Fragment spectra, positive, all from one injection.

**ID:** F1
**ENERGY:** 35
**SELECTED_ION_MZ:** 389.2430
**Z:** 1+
229.159/4 "C16H21O+"
271.170/5 "C18H23O2+"
274.180/6 "C17H24NO2+"
278.212/9 "C17H28NO2+"
298.180/9 "C19H24NO2+ (loss of C3H9NO2)"
302.212/5 "C19H28NO2+ (loss of C3H5NO2)"
303.196/17 "C19H27O3+ (loss of C3H6N2O)"
312.196/13 "C20H26NO2+ (loss of C2H7NO2)"
320.222/11 "C19H30NO3+ (loss of C3H3NO)"
322.181/7 "C21H24NO2+ (loss of CH9NO2)"
329.223/5 "C20H29N2O2+ (loss of C2H4O2)"
339.207/6 "C21H27N2O2+ (loss of CH6O2)"
340.191/73 "C21H26NO3+ (loss of CH7NO)"
347.233/7 "C20H31N2O3+ (loss of C2H2O)"
354.207/9 "C22H28NO3+ (loss of H2O + NH3)"
357.218/100 "C21H29N2O3+ (loss of CH4O)"
371.234/13 "C22H31N2O3+ (loss of H2O)"
372.218/8 "C22H30NO4+ (loss of NH3)"
375.229/4 "C21H31N2O4+ (loss of CH2)"
Interpretation: Ion C22H33N2O4+, likely [M+H]+ of C22H32N2O4; structure open. Eluted at 74.4 min.

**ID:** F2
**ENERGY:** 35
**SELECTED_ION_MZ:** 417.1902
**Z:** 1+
169.049/12 "C8H9O4+"
171.080/13 "C12H11O+"
185.096/11 "C13H13O+"
203.143/22 "C14H19O+"
213.163/13 "C16H21+"
223.148/10 "C17H19+"
227.143/26 "C16H19O+"
231.138/10 "C15H19O2+"
241.158/40 "C17H21O+"
245.153/58 "C16H21O2+"
246.157/12
259.169/18 "C17H23O2+"
263.054/14 "C13H11O6+"
269.153/13 "C18H21O2+"
271.169/13 "C18H23O2+"
281.065/17 "C13H13O7+"
281.154/10 "C19H21O2+"
283.169/13 "C19H23O2+"
293.065/10 "C14H13O7+"
293.154/16 "C20H21O2+"
299.164/15 "C19H23O3+"
301.179/11 "C19H25O3+"
305.102/27 "C16H17O6+"
311.164/18 "C20H23O3+"
319.081/34 "C16H15O7+ (loss of C7H14)"
329.174/57 "C20H25O4+ (loss of C3H4O3)"
330.178/15
333.096/100 "C17H17O7+ (loss of C6H12)"
334.100/26
337.179/11 "C22H25O3+ (loss of CH4O4)"
347.113/11 "C18H19O7+ (loss of C5H10)"
355.190/13 "C22H27O4+ (loss of CH2O3)"
357.169/43 "C21H25O5+ (loss of C2H4O2)"
371.185/11 "C22H27O5+ (loss of CH2O2)"
389.195/21 "C22H29O6+ (loss of CO)"
399.180/23 "C23H27O6+ (loss of H2O)"
Interpretation: The ion is C23H29O7+. Eluted at 76.3 min.

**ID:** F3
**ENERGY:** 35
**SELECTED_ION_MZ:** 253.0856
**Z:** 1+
151.039/22 "C8H7O3+"
179.086/1 "C14H11+ (loss of C2H2O3)"
197.096/2 "C14H13O+ (loss of C2O2)"
225.091/2 "C15H13O2+ (loss of CO)"
238.063/2
253.086/100 "C16H13O3+ precursor"
Interpretation: The ion is C16H13O3+. Eluted at 74.3 min.

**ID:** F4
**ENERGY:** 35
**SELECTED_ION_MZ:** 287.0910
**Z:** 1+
203.034/100 "C11H7O4+ (loss of C5H8O)"
287.092/4 "C16H15O5+ precursor"
Interpretation: The ion is C16H15O5+. Class: Coumarins and derivatives. Eluted at 75.1 min.
Structure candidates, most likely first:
- 0.26 Oxypeucedanin, CC1(C)OC1COc1c2ccoc2cc2oc(=O)ccc12 as [M+H]+
- 0.06 Pabulenol, C=C(C)C(O)COc1c2ccoc2cc2oc(=O)ccc12 as [M+H]+
- 0.06 Heraclenol, CC(C)(O)C(O)COc1c2occc2cc2ccc(=O)oc12 as [M+H-H2O]+
- 0.04 9-(2-hydroxy-3-methylbut-2-enoxy)furo[3,2-g]chromen-7-one, CC(C)=C(O)COc1c2occc2cc2ccc(=O)oc12 as [M+H]+
- 0.58 none of these

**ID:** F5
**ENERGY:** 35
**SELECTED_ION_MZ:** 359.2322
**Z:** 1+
148.076/19 "C9H10NO+"
172.076/5 "C11H10NO+"
188.071/5 "C11H10NO2+"
190.086/4 "C11H12NO2+"
193.097/7 "C10H13N2O2+"
205.097/17 "C11H13N2O2+"
272.201/53 "C18H26NO+ (loss of C3H5NO2)"
276.196/6 "C17H26NO2+ (loss of C4H5NO)"
282.185/15 "C19H24NO+ (loss of C2H7NO2)"
288.196/4 "C18H26NO2+ (loss of C3H5NO)"
296.201/6 "C20H26NO+ (loss of CH5NO2)"
300.196/92 "C19H26NO2+ (loss of C2H5NO)"
301.200/6
314.212/6 "C20H28NO2+ (loss of CH3NO)"
324.196/13 "C21H26NO2+ (loss of H2O + NH3)"
341.222/18 "C21H29N2O2+ (loss of H2O)"
342.206/100 "C21H28NO3+ (loss of NH3)"
343.210/7
Interpretation: Ion C21H31N2O3+, likely [M+H]+ of C21H30N2O3; structure open. Eluted at 74.6 min.

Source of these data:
Listed for the study as a whole: Petroselinum crispum, blank sample
Acquired on: LTQ-FT (Thermo Fisher Scientific)
Sample: cultivar: Paramount; tissue: root; organism: Petroselinum crispum; treatment: cultivation shelf grown
Title: LC-MS analysis of parsley
Accession: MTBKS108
